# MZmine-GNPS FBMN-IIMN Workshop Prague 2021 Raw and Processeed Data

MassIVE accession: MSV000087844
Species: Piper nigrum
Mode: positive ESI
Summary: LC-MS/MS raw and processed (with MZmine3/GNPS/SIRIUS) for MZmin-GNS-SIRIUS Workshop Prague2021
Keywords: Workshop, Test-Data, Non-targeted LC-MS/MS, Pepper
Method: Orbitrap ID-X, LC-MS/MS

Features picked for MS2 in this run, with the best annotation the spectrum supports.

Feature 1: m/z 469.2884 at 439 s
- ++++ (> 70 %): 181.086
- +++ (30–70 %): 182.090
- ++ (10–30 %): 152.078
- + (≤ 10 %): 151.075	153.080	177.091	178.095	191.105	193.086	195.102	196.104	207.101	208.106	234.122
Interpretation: Unassigned.

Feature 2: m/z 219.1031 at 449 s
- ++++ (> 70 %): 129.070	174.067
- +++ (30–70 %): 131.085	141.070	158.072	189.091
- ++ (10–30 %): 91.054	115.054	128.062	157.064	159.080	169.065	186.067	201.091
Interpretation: The ion is C13H15O3+. (p = 1.00).
Assigned peaks: m/z 91.054 C7H7+ (loss of C6H8O3); m/z 115.054 C9H7+ (loss of C4H8O3); m/z 128.062 C10H8+•; m/z 129.070 C10H9+ (loss of C3H6O3); m/z 131.085 C10H11+ (loss of C3H4O3); m/z 141.070 C11H9+ (loss of C2H6O3); m/z 157.064 C11H9O+ (loss of C2H6O2); m/z 158.072 C11H10O+•; m/z 159.080 C11H11O+ (loss of C2H4O2); m/z 169.065 C12H9O+ (loss of CH6O2); m/z 174.067 C11H10O2+•; m/z 186.067 C12H10O2+•; m/z 189.091 C12H13O2+ (loss of CH2O); m/z 201.091 C13H13O2+ (loss of H2O)

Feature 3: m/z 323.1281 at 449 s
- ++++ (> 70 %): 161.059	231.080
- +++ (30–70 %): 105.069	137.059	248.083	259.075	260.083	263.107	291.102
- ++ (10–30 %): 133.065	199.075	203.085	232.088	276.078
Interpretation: The ion is C20H19O4+. (p = 1.00).
Assigned peaks: m/z 105.069 C8H9+; m/z 133.065 C9H9O+ (loss of C11H10O3); m/z 137.059 C8H9O2+ (loss of C12H10O2); m/z 161.059 C10H9O2+ (loss of C10H10O2); m/z 199.075 C13H11O2+ (loss of C7H8O2); m/z 203.085 C16H11+ (loss of C4H8O4); m/z 231.080 C17H11O+ (loss of C3H8O3); m/z 232.088 C17H12O+•; m/z 248.083 C17H12O2+•; m/z 259.075 C18H11O2+ (loss of C2H8O2); m/z 260.083 C18H12O2+•; m/z 263.107 C18H15O2+ (loss of C2H4O2); m/z 276.078 C18H12O3+•; m/z 291.102 C19H15O3+ (loss of CH4O)

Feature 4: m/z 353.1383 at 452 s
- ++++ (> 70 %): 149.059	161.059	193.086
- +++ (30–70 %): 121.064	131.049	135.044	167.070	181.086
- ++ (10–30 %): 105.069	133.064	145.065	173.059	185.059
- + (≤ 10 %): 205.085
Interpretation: The ion is C21H21O5+. (p = 0.98).
Assigned peaks: m/z 105.069 C8H9+; m/z 121.064 C8H9O+; m/z 131.049 C9H7O+; m/z 133.064 C9H9O+; m/z 135.044 C8H7O2+; m/z 145.065 C10H9O+; m/z 149.059 C9H9O2+; m/z 161.059 C10H9O2+ (loss of C11H12O3); m/z 167.070 C9H11O3+ (loss of C12H10O2); m/z 173.059 C11H9O2+ (loss of C10H12O3); m/z 181.086 C10H13O3+ (loss of C11H8O2); m/z 185.059 C12H9O2+ (loss of C9H12O3); m/z 193.086 C11H13O3+ (loss of C10H8O2); m/z 205.085 C12H13O3+ (loss of C9H8O2)

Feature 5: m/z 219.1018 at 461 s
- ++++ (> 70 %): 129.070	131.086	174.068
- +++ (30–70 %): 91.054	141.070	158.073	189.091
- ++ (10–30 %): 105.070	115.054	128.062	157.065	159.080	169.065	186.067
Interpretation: The ion is C13H15O3+. (p = 1.00).
Assigned peaks: m/z 91.054 C7H7+ (loss of C6H8O3); m/z 105.070 C8H9+ (loss of C5H6O3); m/z 115.054 C9H7+ (loss of C4H8O3); m/z 128.062 C10H8+•; m/z 129.070 C10H9+ (loss of C3H6O3); m/z 131.086 C10H11+ (loss of C3H4O3); m/z 141.070 C11H9+ (loss of C2H6O3); m/z 157.065 C11H9O+ (loss of C2H6O2); m/z 158.073 C11H10O+•; m/z 159.080 C11H11O+ (loss of C2H4O2); m/z 169.065 C12H9O+ (loss of CH6O2); m/z 174.068 C11H10O2+•; m/z 186.067 C12H10O2+•; m/z 189.091 C12H13O2+ (loss of CH2O)
